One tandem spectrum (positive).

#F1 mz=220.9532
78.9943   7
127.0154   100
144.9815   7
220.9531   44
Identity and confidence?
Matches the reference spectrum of Dichlorvos. Formula C4H7Cl2O4P, ion [M+H]+, structure COP(=O)(OC)OC=C(Cl)Cl. Belongs to Organic acids and derivatives / Organic phosphoric acids and derivatives.
